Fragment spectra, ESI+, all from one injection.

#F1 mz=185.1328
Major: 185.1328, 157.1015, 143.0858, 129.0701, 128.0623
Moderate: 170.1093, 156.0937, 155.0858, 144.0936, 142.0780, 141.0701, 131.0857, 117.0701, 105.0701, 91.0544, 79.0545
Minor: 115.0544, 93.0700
The ion is C14H17+. Confidence 1.00. RT 10.3 min.
Annotated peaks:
- m/z 79.0545 C6H7+
- m/z 91.0544 C7H7+
- m/z 93.0700 C7H9+
- m/z 105.0701 C8H9+
- m/z 115.0544 C9H7+
- m/z 117.0701 C9H9+
- m/z 128.0623 C10H8+•
- m/z 129.0701 C10H9+
- m/z 131.0857 C10H11+
- m/z 141.0701 C11H9+
- m/z 142.0780 C11H10+•
- m/z 143.0858 C11H11+
- m/z 144.0936 C11H12+•
- m/z 155.0858 C12H11+
- m/z 156.0937 C12H12+•
- m/z 157.1015 C12H13+
- m/z 170.1093 C13H14+•
- m/z 185.1328 C14H17+ precursor

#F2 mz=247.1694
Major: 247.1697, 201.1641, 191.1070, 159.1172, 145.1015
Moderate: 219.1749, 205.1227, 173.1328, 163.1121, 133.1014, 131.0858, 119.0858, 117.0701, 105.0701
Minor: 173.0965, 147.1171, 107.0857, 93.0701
The ion is C16H23O2+. Confidence 1.00. RT 10.3 min.
Annotated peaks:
- m/z 93.0701 C7H9+
- m/z 105.0701 C8H9+
- m/z 107.0857 C8H11+
- m/z 117.0701 C9H9+
- m/z 119.0858 C9H11+
- m/z 131.0858 C10H11+
- m/z 133.1014 C10H13+
- m/z 145.1015 C11H13+
- m/z 147.1171 C11H15+
- m/z 159.1172 C12H15+
- m/z 163.1121 C11H15O+
- m/z 173.0965 C12H13O+
- m/z 173.1328 C13H17+
- m/z 191.1070 C12H15O2+
- m/z 201.1641 C15H21+
- m/z 205.1227 C13H17O2+
- m/z 219.1749 C15H23O+
- m/z 247.1697 C16H23O2+ precursor

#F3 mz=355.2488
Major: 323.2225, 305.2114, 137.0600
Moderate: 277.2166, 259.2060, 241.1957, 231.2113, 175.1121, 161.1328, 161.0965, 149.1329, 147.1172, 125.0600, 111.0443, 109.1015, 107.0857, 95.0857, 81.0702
Ion C20H35O5+, likely [M+H]+ of C20H34O5; structure open. Confidence 0.94. RT 10.5 min.
Annotated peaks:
- m/z 81.0702 C6H9+
- m/z 95.0857 C7H11+
- m/z 107.0857 C8H11+
- m/z 109.1015 C8H13+
- m/z 111.0443 C6H7O2+
- m/z 125.0600 C7H9O2+
- m/z 137.0600 C8H9O2+
- m/z 147.1172 C11H15+
- m/z 149.1329 C11H17+
- m/z 161.0965 C11H13O+
- m/z 161.1328 C12H17+
- m/z 175.1121 C12H15O+
- m/z 231.2113 C17H27+
- m/z 241.1957 C18H25+
- m/z 259.2060 C18H27O+
- m/z 277.2166 C18H29O2+
- m/z 305.2114 C19H29O3+
- m/z 323.2225 C19H31O4+

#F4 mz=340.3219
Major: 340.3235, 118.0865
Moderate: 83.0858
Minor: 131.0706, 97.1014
The ion is C21H42NO2+. Confidence 0.93. RT 10.5 min.
Annotated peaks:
- m/z 83.0858 C6H11+
- m/z 118.0865 C5H12NO2+
- m/z 340.3235 C21H42NO2+ precursor

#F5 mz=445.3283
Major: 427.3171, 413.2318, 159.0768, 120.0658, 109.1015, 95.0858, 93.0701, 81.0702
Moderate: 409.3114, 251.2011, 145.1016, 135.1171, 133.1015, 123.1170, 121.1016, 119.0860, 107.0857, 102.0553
Formula C23H44N2O6 ([M+H]+), rings plus double bonds: 3. No structure assigned. RT 10.5 min.
Annotated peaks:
- m/z 81.0702 C6H9+
- m/z 93.0701 C7H9+
- m/z 95.0858 C7H11+
- m/z 102.0553 C4H8NO2+
- m/z 107.0857 C8H11+
- m/z 109.1015 C8H13+
- m/z 119.0860 C9H11+
- m/z 120.0658 C4H10NO3+
- m/z 121.1016 C9H13+
- m/z 123.1170 C9H15+
- m/z 133.1015 C10H13+
- m/z 135.1171 C10H15+
- m/z 145.1016 C11H13+
- m/z 159.0768 C6H11N2O3+
- m/z 251.2011 C16H27O2+
- m/z 427.3171 C23H43N2O5+

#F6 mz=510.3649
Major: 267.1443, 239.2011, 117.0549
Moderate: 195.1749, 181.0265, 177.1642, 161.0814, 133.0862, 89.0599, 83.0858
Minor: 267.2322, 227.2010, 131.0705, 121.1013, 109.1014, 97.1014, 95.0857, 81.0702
Ion C25H52NO9+, likely [M+NH4]+ of C25H48O9; structure open. Confidence 0.98. RT 10.6 min.
Annotated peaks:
- m/z 81.0702 C6H9+
- m/z 83.0858 C6H11+
- m/z 89.0599 C4H9O2+
- m/z 95.0857 C7H11+
- m/z 97.1014 C7H13+
- m/z 117.0549 C5H9O3+
- m/z 133.0862 C6H13O3+
- m/z 161.0814 C7H13O4+
- m/z 177.1642 C13H21+
- m/z 195.1749 C13H23O+
- m/z 227.2010 C14H27O2+
- m/z 239.2011 C15H27O2+
- m/z 267.1443 C11H23O7+
- m/z 267.2322 C17H31O2+

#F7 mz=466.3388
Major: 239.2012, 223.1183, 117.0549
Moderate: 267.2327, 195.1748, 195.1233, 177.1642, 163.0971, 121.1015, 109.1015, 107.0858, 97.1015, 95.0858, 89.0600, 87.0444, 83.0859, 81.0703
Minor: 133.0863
Ion C23H48NO8+, likely [M+NH4]+ of C23H44O8; structure open. Confidence 0.98. RT 10.6 min.
Annotated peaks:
- m/z 81.0703 C6H9+
- m/z 83.0859 C6H11+
- m/z 87.0444 C4H7O2+
- m/z 89.0600 C4H9O2+
- m/z 95.0858 C7H11+
- m/z 97.1015 C7H13+
- m/z 107.0858 C8H11+
- m/z 109.1015 C8H13+
- m/z 117.0549 C5H9O3+
- m/z 121.1015 C9H13+
- m/z 133.0863 C6H13O3+
- m/z 163.0971 C7H15O4+
- m/z 177.1642 C13H21+
- m/z 195.1233 C8H19O5+
- m/z 195.1748 C13H23O+
- m/z 223.1183 C9H19O6+
- m/z 239.2012 C15H27O2+

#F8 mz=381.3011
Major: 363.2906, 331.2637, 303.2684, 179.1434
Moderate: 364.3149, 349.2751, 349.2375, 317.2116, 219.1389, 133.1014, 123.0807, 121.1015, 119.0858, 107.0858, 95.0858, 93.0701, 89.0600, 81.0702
The ion is C23H41O4+. Confidence 1.00. RT 10.7 min.
Annotated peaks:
- m/z 81.0702 C6H9+
- m/z 93.0701 C7H9+
- m/z 95.0858 C7H11+
- m/z 107.0858 C8H11+
- m/z 119.0858 C9H11+
- m/z 121.1015 C9H13+
- m/z 123.0807 C8H11O+
- m/z 133.1014 C10H13+
- m/z 179.1434 C12H19O+
- m/z 303.2684 C21H35O+
- m/z 331.2637 C22H35O2+
- m/z 349.2751 C22H37O3+
- m/z 363.2906 C23H39O3+

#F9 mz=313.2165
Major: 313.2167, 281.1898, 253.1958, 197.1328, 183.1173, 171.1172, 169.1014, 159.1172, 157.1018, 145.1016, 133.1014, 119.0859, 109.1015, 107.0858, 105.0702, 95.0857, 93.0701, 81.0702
The ion is C21H29O2+. Confidence 1.00. RT 10.7 min.
Annotated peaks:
- m/z 81.0702 C6H9+
- m/z 93.0701 C7H9+
- m/z 95.0857 C7H11+
- m/z 105.0702 C8H9+
- m/z 107.0858 C8H11+
- m/z 109.1015 C8H13+
- m/z 119.0859 C9H11+
- m/z 133.1014 C10H13+
- m/z 145.1016 C11H13+
- m/z 157.1018 C12H13+
- m/z 159.1172 C12H15+
- m/z 169.1014 C13H13+
- m/z 171.1172 C13H15+
- m/z 183.1173 C14H15+
- m/z 197.1328 C15H17+
- m/z 253.1958 C19H25+
- m/z 281.1898 C20H25O+
- m/z 313.2167 C21H29O2+ precursor

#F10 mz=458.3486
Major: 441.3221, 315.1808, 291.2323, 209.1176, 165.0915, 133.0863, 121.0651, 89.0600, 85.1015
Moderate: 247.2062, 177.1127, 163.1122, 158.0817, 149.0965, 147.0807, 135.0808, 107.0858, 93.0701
The ion is C25H48NO6+. Likely class: Benzene and substituted derivatives. Confidence 1.00. RT 10.7 min.
Annotated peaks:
- m/z 85.1015 C6H13+
- m/z 93.0701 C7H9+
- m/z 107.0858 C8H11+
- m/z 121.0651 C8H9O+
- m/z 135.0808 C9H11O+
- m/z 147.0807 C10H11O+
- m/z 149.0965 C10H13O+
- m/z 158.0817 C7H12NO3+
- m/z 163.1122 C11H15O+
- m/z 165.0915 C10H13O2+
- m/z 209.1176 C12H17O3+
- m/z 247.2062 C17H27O+
- m/z 315.1808 C16H27O6+
- m/z 441.3221 C25H45O6+

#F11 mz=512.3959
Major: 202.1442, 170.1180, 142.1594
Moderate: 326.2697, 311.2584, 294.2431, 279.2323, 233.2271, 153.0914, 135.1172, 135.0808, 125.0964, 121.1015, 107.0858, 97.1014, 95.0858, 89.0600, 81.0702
The ion is C29H54NO6+. Confidence 0.97. RT 10.8 min.
Annotated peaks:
- m/z 81.0702 C6H9+
- m/z 95.0858 C7H11+
- m/z 97.1014 C7H13+
- m/z 107.0858 C8H11+
- m/z 121.1015 C9H13+
- m/z 125.0964 C8H13O+
- m/z 135.0808 C9H11O+
- m/z 135.1172 C10H15+
- m/z 142.1594 C9H20N+
- m/z 153.0914 C9H13O2+
- m/z 170.1180 C9H16NO2+
- m/z 202.1442 C10H20NO3+
- m/z 233.2271 C17H29+
- m/z 279.2323 C18H31O2+
- m/z 294.2431 C18H32NO2+
- m/z 311.2584 C19H35O3+
- m/z 326.2697 C19H36NO3+

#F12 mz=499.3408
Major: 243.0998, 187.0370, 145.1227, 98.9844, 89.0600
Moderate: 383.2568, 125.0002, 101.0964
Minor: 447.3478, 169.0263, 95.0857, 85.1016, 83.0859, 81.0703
Ion C24H52O8P+, likely [M+H]+ of C24H51O8P; structure open. Likely class: Organic phosphoric acids and derivatives. Confidence 0.91. RT 10.9 min.
Annotated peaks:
- m/z 83.0859 C6H11+
- m/z 89.0600 C4H9O2+
- m/z 98.9844 H4O4P+
- m/z 101.0964 C6H13O+
- m/z 125.0002 C2H6O4P+
- m/z 145.1227 C8H17O2+
- m/z 187.0370 C4H12O6P+
- m/z 243.0998 C8H20O6P+
- m/z 383.2568 C18H40O6P+

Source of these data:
Source given for the study: environmental samples
MS platform: Q Exactive
Setting: coral reef, Moorea
Extract: solid-phase extraction (PPL)
Material: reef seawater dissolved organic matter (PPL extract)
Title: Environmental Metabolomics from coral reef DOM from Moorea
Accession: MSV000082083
